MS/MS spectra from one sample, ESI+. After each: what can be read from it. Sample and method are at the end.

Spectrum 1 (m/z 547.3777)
[67.055, 57] C5H7+ / [79.054, 66] C6H7+ / [81.070, 77] C6H9+ / [91.054, 63] C7H7+ / [93.070, 79] C7H9+ / [95.085, 80] C7H11+ / [105.070, 73] C8H9+ / [107.086, 61] C8H11+ / [119.085, 76] C9H11+ / [121.101, 55] C9H13+ / [129.070, 42] C10H9+ / [131.085, 64] C10H11+ / [133.101, 60] C10H13+ / [145.101, 71] C11H13+ / [147.117, 50] C11H15+ / [157.101, 50] C12H13+ / [159.117, 58] C12H15+ / [169.101, 46] C13H13+ / [171.117, 51] C13H15+ / [173.132, 49] C13H17+ / [183.117, 53] C14H15+ / [547.379, 100] C36H51O4+ (precursor)
Annotation: C36H51O4+ fits the precursor and fragments; [M+H]+ of C36H50O4. Structure not assigned. Observed at 5.7 min.

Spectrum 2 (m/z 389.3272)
[67.055, 4] C5H7+ / [72.081, 24] C4H10N+ / [79.054, 3] C6H7+ / [81.070, 4] C6H9+ / [91.054, 4] C7H7+ / [93.070, 4] C7H9+ / [95.085, 4] C7H11+ / [97.076, 5] C5H9N2+ / [105.070, 3] C8H9+ / [107.086, 2] C8H11+ / [114.102, 27] C5H12N3+ / [115.087, 4] C5H11N2O+ / [119.085, 5] C9H11+ / [121.101, 2] C9H13+ / [133.101, 4] C10H13+ / [135.117, 2] C10H15+ / [147.116, 2] C11H15+ / [161.132, 3] C12H17+ / [329.295, 8] C22H37N2+ / [330.279, 16] C22H36NO+ / [372.301, 8] C23H38N3O+ / [389.327, 100] C23H41N4O+ (precursor)
Annotation: Ion formula probably C23H41N4O+. Estimated probability 0.70. Observed at 5.7 min.

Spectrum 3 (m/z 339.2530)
[69.070, 10] / [71.086, 14] / [81.070, 10] C6H9+ / [93.070, 7] C7H9+ / [95.085, 13] C7H11+ / [99.080, 13] C6H11O+ / [107.085, 9] C8H11+ / [109.101, 7] C8H13+ / [119.085, 6] C9H11+ / [121.101, 8] C9H13+ / [123.080, 15] C8H11O+ / [135.080, 6] C9H11O+ / [153.127, 8] C10H17O+ / [179.143, 28] C12H19O+ / [223.169, 11] C14H23O2+ / [265.180, 23] C16H25O3+ / [265.253, 12] / [275.237, 13] C19H31O+ / [293.247, 10] C19H33O2+ / [303.232, 38] C20H31O2+ / [321.242, 100] C20H33O3+ / [339.250, 8] C20H35O4+ (precursor)
Annotation: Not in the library, but it fragments like FA 18:2;O offset by +42.0106 = +C2H2O. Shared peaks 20, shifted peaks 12. Formula C20H34O4, [M+H]+. The scaffold is a hypothesis. Observed at 5.7 min.

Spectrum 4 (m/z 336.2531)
[57.070, 21] C4H9+ / [67.054, 43] C5H7+ / [76.039, 26] C2H6NO2+ / [79.054, 17] C6H7+ / [81.070, 42] C6H9+ / [93.070, 27] C7H9+ / [95.085, 38] C7H11+ / [107.085, 18] C8H11+ / [109.101, 21] C8H13+ / [119.085, 23] C9H11+ / [121.101, 27] C9H13+ / [133.101, 18] C10H13+ / [182.190, 34] C12H24N+ / [196.169, 23] C12H22NO+ / [224.201, 29] C14H26NO+ / [243.211, 28] C18H27+ / [261.221, 35] C18H29O+ / [276.232, 65] C18H30NO+ / [277.216, 19] C18H29O2+ / [294.242, 96] C18H32NO2+ / [318.243, 27] C20H32NO2+ / [336.255, 100] C20H34NO3+ (precursor)
Annotation: The ion is C20H34NO3+. This ion alone may not settle the call. Estimated probability 0.98. Observed at 5.9 min.

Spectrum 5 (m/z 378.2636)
[67.055, 83] C5H7+ / [69.070, 40] C5H9+ / [79.054, 75] C6H7+ / [81.070, 88] C6H9+ / [85.028, 44] C4H5O2+ / [91.054, 97] C7H7+ / [93.070, 93] C7H9+ / [95.085, 64] C7H11+ / [105.070, 73] C8H9+ / [107.085, 58] C8H11+ / [117.070, 100] C9H9+ / [119.085, 75] C9H11+ / [129.070, 69] C10H9+ / [131.085, 88] C10H11+ / [133.101, 56] C10H13+ / [143.085, 63] C11H11+ / [145.101, 67] C11H13+ / [157.101, 54] C12H13+ / [159.117, 43] C12H15+ / [169.101, 44] C13H13+ / [171.117, 41] C13H15+ / [360.218, 58]
Annotation: The ion is C22H36NO4+. Estimated probability 1.00. Observed at 5.9 min.

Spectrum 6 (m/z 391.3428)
[55.055, 2] C4H7+ / [67.055, 3] C5H7+ / [69.070, 2] C5H9+ / [72.081, 24] C4H10N+ / [79.054, 3] C6H7+ / [81.070, 5] C6H9+ / [93.070, 5] C7H9+ / [95.085, 4] C7H11+ / [97.076, 5] C5H9N2+ / [107.085, 3] C8H11+ / [109.101, 2] C8H13+ / [114.102, 31] C5H12N3+ / [115.086, 4] C5H11N2O+ / [119.086, 2] C9H11+ / [121.101, 3] C9H13+ / [135.117, 2] C10H15+ / [331.310, 10] C22H39N2+ / [332.294, 21] C22H38NO+ / [349.322, 2] C22H41N2O+ / [373.233, 1] / [374.316, 11] C23H40N3O+ / [391.342, 100] C23H43N4O+ (precursor)
Annotation: Ion formula probably C23H43N4O+. Estimated probability 0.76. Observed at 6.0 min.

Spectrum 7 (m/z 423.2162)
[83.049, 9] C5H7O+ / [83.086, 15] C6H11+ / [93.070, 10] C7H9+ / [95.049, 100] C6H7O+ / [105.070, 13] C8H9+ / [107.085, 9] C8H11+ / [119.085, 18] C9H11+ / [133.101, 14] C10H13+ / [143.085, 29] C11H11+ / [145.101, 14] C11H13+ / [147.080, 37] C10H11O+ / [161.096, 62] C11H13O+ / [171.080, 11] C12H11O+ / [174.067, 15] C11H10O2+• / [183.080, 18] C13H11O+ / [185.096, 10] C13H13O+ / [189.091, 65] C12H13O2+ / [197.096, 11] C14H13O+ / [201.091, 27] C13H13O2+ / [225.091, 10] C15H13O2+ / [405.205, 10] C26H29O4+ / [423.216, 30] C26H31O5+ (precursor)
Annotation: The ion is C26H31O5+. Estimated probability 1.00. Observed at 6.1 min.

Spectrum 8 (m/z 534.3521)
[86.096, 14] C5H12N+ / [104.107, 100] C5H14NO+ / [146.981, 2] / [431.252, 5] C20H41NaO6P+ / [475.279, 53] C22H45NaO7P+ / [534.353, 6] C25H54NNaO7P+ (precursor)
Annotation: Ion C25H54NNaO7P+, likely [M+Na]+ of C25H54NO7P; structure open. Class: Glycerophospholipids. Estimated probability 0.99. Observed at 6.2 min.
Ranked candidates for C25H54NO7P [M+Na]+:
- 1-O-(2-methoxyhexadecyl)-glycerol-3-phosphocholine, CCCCCCCCCCCCCCC(COCC(O)COP(=O)([O-])OCC[N+](C)(C)C)OC 0.30
- CCCCCCCCCCCCCCCC(C)(O)OCC(O)COP(=O)([O-])OCC[N+](C)(C)C 0.06
- CCCCCCCCCCCCCCC(O)COCC(COP(=O)([O-])OCC[N+](C)(C)C)OC 0.06
- not listed 0.58

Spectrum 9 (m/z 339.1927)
[67.055, 6] C5H7+ / [81.070, 7] C6H9+ / [91.054, 6] C7H7+ / [93.070, 6] C7H9+ / [95.085, 6] C7H11+ / [105.070, 6] C8H9+ / [117.070, 6] C9H9+ / [121.101, 6] C9H13+ / [129.070, 6] C10H9+ / [131.085, 5] C10H11+ / [143.085, 7] C11H11+ / [155.085, 6] C12H11+ / [169.101, 11] C13H13+ / [171.117, 5] C13H15+ / [181.101, 6] C14H13+ / [183.117, 7] C14H15+ / [197.132, 5] C15H17+ / [265.196, 9] / [289.194, 7] / [307.205, 9] / [321.242, 6] / [339.193, 100] C20H28NaO3+ (precursor)
Annotation: The ion is C20H28NaO3+. This ion alone may not settle the call. Estimated probability 0.98. Observed at 6.2 min.

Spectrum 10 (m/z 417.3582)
[67.054, 4] C5H7+ / [72.081, 21] C4H10N+ / [79.054, 3] C6H7+ / [81.070, 4] C6H9+ / [91.054, 4] C7H7+ / [93.070, 5] C7H9+ / [95.085, 5] C7H11+ / [97.076, 6] C5H9N2+ / [105.070, 4] C8H9+ / [107.085, 3] C8H11+ / [114.102, 27] C5H12N3+ / [115.086, 4] C5H11N2O+ / [117.070, 2] C9H9+ / [119.085, 4] C9H11+ / [121.101, 3] C9H13+ / [131.085, 2] C10H11+ / [133.101, 4] C10H13+ / [147.117, 2] C11H15+ / [357.327, 6] C24H41N2+ / [358.310, 12] C24H40NO+ / [400.331, 7] C25H42N3O+ / [417.358, 100] C25H45N4O+ (precursor)
Annotation: Ion C25H45N4O+, likely [M+H]+ of C25H44N4O; structure open. Estimated probability 0.92. Observed at 6.3 min.

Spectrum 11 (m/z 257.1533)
[81.070, 12] C6H9+ / [91.054, 17] C7H7+ / [105.070, 11] C8H9+ / [117.070, 26] C9H9+ / [129.070, 49] C10H9+ / [131.085, 18] C10H11+ / [141.070, 15] C11H9+ / [143.085, 52] C11H11+ / [145.101, 16] C11H13+ / [155.085, 22] C12H11+ / [157.101, 22] C12H13+ / [169.101, 23] C13H13+ / [171.116, 13] C13H15+ / [173.132, 16] C13H17+ / [183.116, 15] C14H15+ / [195.116, 26] C15H15+ / [197.132, 47] C15H17+ / [211.148, 15] C16H19+ / [221.132, 53] C17H17+ / [239.143, 31] C17H19O+ / [239.179, 13] / [257.153, 100] C17H21O2+ (precursor)
Annotation: The ion is C17H21O2+. Estimated probability 0.99. Observed at 6.4 min.

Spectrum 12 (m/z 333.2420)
[67.054, 32] C5H7+ / [81.070, 48] C6H9+ / [91.054, 23] C7H7+ / [93.070, 37] C7H9+ / [95.085, 41] C7H11+ / [101.060, 58] C5H9O2+ / [105.070, 29] C8H9+ / [107.085, 27] C8H11+ / [109.101, 25] C8H13+ / [111.044, 23] C6H7O2+ / [119.085, 36] C9H11+ / [121.101, 28] C9H13+ / [129.054, 53] C6H9O3+ / [131.085, 21] C10H11+ / [133.101, 34] C10H13+ / [137.060, 100] C8H9O2+ / [147.117, 22] C11H15+ / [175.148, 43] C13H19+ / [189.163, 37] C14H21+ / [301.216, 37] / [315.231, 26] C21H31O2+ / [333.242, 56] C21H33O3+ (precursor)
Annotation: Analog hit: FA 20:3 | [M+H-H2O]+ | delta +43.9898 | +CO2. 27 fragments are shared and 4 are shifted. Ion formula C21H33O3+. Treat the relationship as a lead only. Observed at 6.4 min.

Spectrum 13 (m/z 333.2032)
[67.054, 5] C5H7+ / [81.070, 9] C6H9+ / [91.054, 5] C7H7+ / [93.070, 8] C7H9+ / [95.085, 7] C7H11+ / [101.059, 14] C5H9O2+ / [105.070, 5] C8H9+ / [109.101, 5] C8H13+ / [119.085, 8] C9H11+ / [121.101, 5] C9H13+ / [129.054, 13] C6H9O3+ / [131.085, 5] C10H11+ / [133.101, 9] C10H13+ / [135.117, 5] C10H15+ / [137.060, 7] C8H9O2+ / [173.132, 5] C13H17+ / [175.148, 11] C13H19+ / [189.163, 9] C14H21+ / [283.205, 6] / [301.216, 9] / [315.232, 7] / [333.204, 100] C18H30NaO4+ (precursor)
Annotation: The ion is C18H30NaO4+. This ion alone may not settle the call. Estimated probability 0.95. Observed at 6.4 min.

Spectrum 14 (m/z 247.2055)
[57.070, 15] C4H9+ / [67.054, 45] C5H7+ / [69.070, 10] C5H9+ / [71.086, 14] C5H11+ / [79.054, 32] C6H7+ / [81.070, 29] C6H9+ / [91.054, 25] C7H7+ / [93.070, 100] C7H9+ / [95.085, 18] C7H11+ / [105.070, 12] C8H9+ / [107.085, 23] C8H11+ / [119.085, 13] C9H11+ / [121.101, 29] C9H13+ / [124.087, 30] / [131.085, 19] C10H11+ / [133.101, 12] C10H13+ / [135.117, 16] C10H15+ / [145.101, 12] C11H13+ / [173.132, 11] C13H17+ / [187.148, 13] C14H19+ / [229.195, 29] C17H25+ / [247.206, 76] C17H27O+ (precursor)
Annotation: The ion is C17H27O+. Estimated probability 1.00. Observed at 6.5 min.

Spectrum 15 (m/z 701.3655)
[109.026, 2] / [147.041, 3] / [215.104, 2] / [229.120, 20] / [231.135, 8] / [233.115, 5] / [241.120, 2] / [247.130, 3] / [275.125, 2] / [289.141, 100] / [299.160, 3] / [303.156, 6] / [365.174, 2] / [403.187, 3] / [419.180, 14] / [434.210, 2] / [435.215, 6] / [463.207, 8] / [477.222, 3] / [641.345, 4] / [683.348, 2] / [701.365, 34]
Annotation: No confident match or formula. Observed at 6.5 min.

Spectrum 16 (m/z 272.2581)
[57.070, 8] C4H9+ / [58.066, 9] C3H8N+ / [62.060, 100] C2H8NO+ / [69.070, 6] C5H9+ / [71.086, 7] C5H11+ / [81.070, 6] C6H9+ / [91.054, 4] / [95.085, 5] C7H11+ / [143.086, 4] / [144.089, 4] / [158.106, 4] / [168.088, 4] / [170.105, 4] / [184.119, 4] / [212.151, 9] / [215.946, 3] / [252.005, 13] / [254.161, 9] / [254.247, 8] C16H32NO+ / [254.284, 8] / [255.232, 14] C16H31O2+ / [272.259, 14] C16H34NO2+ (precursor)
Annotation: Fragments are those of a N-acylethanolamine. Mass fits NAE 14:0, C16H33NO2, as [M+H]+. Observed at 6.5 min.

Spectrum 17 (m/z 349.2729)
[69.070, 4] / [79.054, 5] C6H7+ / [81.070, 6] C6H9+ / [93.070, 4] C7H9+ / [95.085, 9] C7H11+ / [107.085, 14] C8H11+ / [109.101, 4] C8H13+ / [119.085, 7] C9H11+ / [121.101, 5] C9H13+ / [123.080, 8] C8H11O+ / [133.101, 4] C10H13+ / [135.080, 6] C9H11O+ / [149.096, 6] C10H13O+ / [175.148, 4] C13H19+ / [177.127, 4] C12H17O+ / [179.143, 10] C12H19O+ / [191.143, 9] C13H19O+ / [197.078, 4] / [275.237, 20] C19H31O+ / [285.221, 6] C20H29O+ / [303.232, 100] C20H31O2+ / [349.274, 27] C22H37O3+ (precursor)
Annotation: Level 3: related to the [M+H]+ ion of 6-Oxocativic acid, CC1=CC(=O)C2C(C)(C)CCCC2(C)C1CCC(C)CC(=O)O, with +C2H4 (+28.0313 Da). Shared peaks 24, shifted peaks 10. That gives C22H36O3 ([M+H]+). Treat the relationship as a lead only. Observed at 6.6 min.

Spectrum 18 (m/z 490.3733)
[60.081, 4] C3H10N+ / [73.029, 3] / [86.096, 4] C5H12N+ / [104.107, 100] C5H14NO+ / [132.102, 19] C6H14NO2+ / [490.373, 58] C26H52NO7+ (precursor)
Annotation: The ion is C26H52NO7+. Estimated probability 0.99. Observed at 6.6 min.

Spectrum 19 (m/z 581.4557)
[57.070, 23] C4H9+ / [67.055, 44] C5H7+ / [69.070, 31] C5H9+ / [79.054, 26] C6H7+ / [81.070, 62] C6H9+ / [91.054, 26] C7H7+ / [93.070, 44] C7H9+ / [95.085, 55] C7H11+ / [105.070, 48] C8H9+ / [107.086, 29] C8H11+ / [109.101, 32] C8H13+ / [117.070, 23] C9H9+ / [119.085, 38] C9H11+ / [121.101, 27] C9H13+ / [131.085, 40] C10H11+ / [133.101, 30] C10H13+ / [143.085, 27] C11H11+ / [145.101, 38] C11H13+ / [157.101, 25] C12H13+ / [159.117, 20] C12H15+ / [169.101, 22] C13H13+ / [581.457, 100] C38H61O4+ (precursor)
Annotation: The ion is C38H61O4+. Estimated probability 0.93. Observed at 6.7 min.

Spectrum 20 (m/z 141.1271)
[53.003, 3] / [55.055, 3] / [57.070, 100] C4H9+ / [67.055, 9] C5H7+ / [69.070, 1] / [71.086, 50] C5H11+ / [79.054, 2] / [81.070, 20] C6H9+ / [95.085, 2] / [115.054, 1]
Annotation: The ion is C9H17O+. Estimated probability 1.00. Observed at 6.7 min.

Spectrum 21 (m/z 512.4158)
[57.070, 6] C4H9+ / [71.086, 5] C5H11+ / [81.070, 1] / [85.101, 3] / [86.097, 2] / [87.044, 3] / [89.060, 100] C4H9O2+ / [104.107, 11] / [107.070, 3] / [123.117, 2] / [133.086, 70] C6H13O3+ / [166.087, 1] / [177.112, 20] C8H17O4+ / [184.073, 2] / [216.102, 4] / [221.138, 2] / [239.149, 3] / [255.231, 2] / [283.175, 3] / [312.288, 4] / [327.201, 40] C14H31O8+ / [452.315, 6]
Annotation: Ion C26H58NO8+, likely [M+NH4]+ of C26H54O8; structure open. Class: Organooxygen compounds. Estimated probability 0.94. Observed at 6.7 min.
Ranked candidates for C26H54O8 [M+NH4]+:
- Dodecylheptaglycol, CCCCCCCCCCCCOCCOCCOCCOCCOCCOCCOCCO 0.30
- CCCCCCCCCCC(C)OCCOCCOCCOCCOCCOCCOCCO (in silico) 0.05
- not listed 0.65

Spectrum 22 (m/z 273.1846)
[81.070, 12] C6H9+ / [91.054, 17] C7H7+ / [93.070, 11] C7H9+ / [95.085, 12] C7H11+ / [105.070, 13] C8H9+ / [117.070, 22] C9H9+ / [119.085, 15] C9H11+ / [129.070, 13] C10H9+ / [131.085, 28] C10H11+ / [133.101, 13] C10H13+ / [143.085, 14] C11H11+ / [145.101, 24] C11H13+ / [157.101, 17] C12H13+ / [159.117, 19] C12H15+ / [171.117, 19] C13H15+ / [185.132, 12] C14H17+ / [187.148, 26] C14H19+ / [199.148, 11] C15H19+ / [213.163, 26] C16H21+ / [227.179, 23] / [255.174, 24] C18H23O+ / [273.185, 100] C18H25O2+ (precursor)
Annotation: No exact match. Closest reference: FA 20:5;O ([M+H-H2O]+ 301.2162), shifted by -28.0313 (-C2H4). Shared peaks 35, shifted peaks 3. That gives C18H25O2+. The scaffold is a hypothesis. Observed at 6.8 min.

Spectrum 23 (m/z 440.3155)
[81.070, 3] C6H9+ / [95.085, 6] C7H11+ / [109.101, 4] C8H13+ / [152.070, 18] C8H10NO2+ / [166.086, 17] C9H12NO2+ / [178.086, 10] C10H12NO2+ / [180.102, 11] C10H14NO2+ / [191.179, 9] C14H23+ / [192.102, 9] C11H14NO2+ / [204.102, 8] C12H14NO2+ / [206.117, 6] C12H16NO2+ / [216.102, 26] C13H14NO2+ / [218.117, 4] C13H16NO2+ / [220.133, 4] C13H18NO2+ / [230.117, 6] C14H16NO2+ / [234.112, 19] C13H16NO3+ / [244.133, 4] C15H18NO2+ / [260.164, 3] C16H22NO2+ / [284.164, 7] C18H22NO2+ / [298.180, 4] C19H24NO2+ / [422.304, 46] C28H40NO2+ / [440.316, 100] C28H42NO3+ (precursor)
Annotation: The ion is C28H42NO3+. Estimated probability 0.99. Observed at 6.8 min.

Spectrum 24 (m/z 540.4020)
[60.081, 4] / [86.096, 12] C5H12N+ / [104.107, 100] C5H14NO+ / [125.000, 6] C2H6O4P+ / [181.026, 1] / [184.073, 16] C5H15NO4P+ / [210.113, 1] / [480.349, 3] / [540.404, 11] C27H59NO7P+ (precursor)
Annotation: The ion is C27H59NO7P+. Class: Glycerophospholipids. Estimated probability 1.00. Observed at 6.9 min.

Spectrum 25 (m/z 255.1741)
[79.054, 6] C6H7+ / [91.054, 6] C7H7+ / [93.070, 8] C7H9+ / [105.070, 5] C8H9+ / [107.085, 24] C8H11+ / [109.064, 5] C7H9O+ / [117.070, 9] C9H9+ / [119.085, 5] C9H11+ / [121.101, 6] C9H13+ / [129.070, 6] C10H9+ / [135.080, 100] C9H11O+ / [143.085, 5] C11H11+ / [157.101, 8] C12H13+ / [171.117, 14] C13H15+ / [181.100, 6] C14H13+ / [185.132, 6] C14H17+ / [195.117, 9] C15H15+ / [197.132, 11] C15H17+ / [211.148, 23] C16H19+ / [213.164, 13] C16H21+ / [237.164, 13] C18H21+ / [255.174, 62] C18H23O+ (precursor)
Annotation: The ion is C18H23O+. Estimated probability 0.99. Observed at 6.9 min.

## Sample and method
Source given for the study: environmental samples
Mass spectrometer: Q Exactive
Method: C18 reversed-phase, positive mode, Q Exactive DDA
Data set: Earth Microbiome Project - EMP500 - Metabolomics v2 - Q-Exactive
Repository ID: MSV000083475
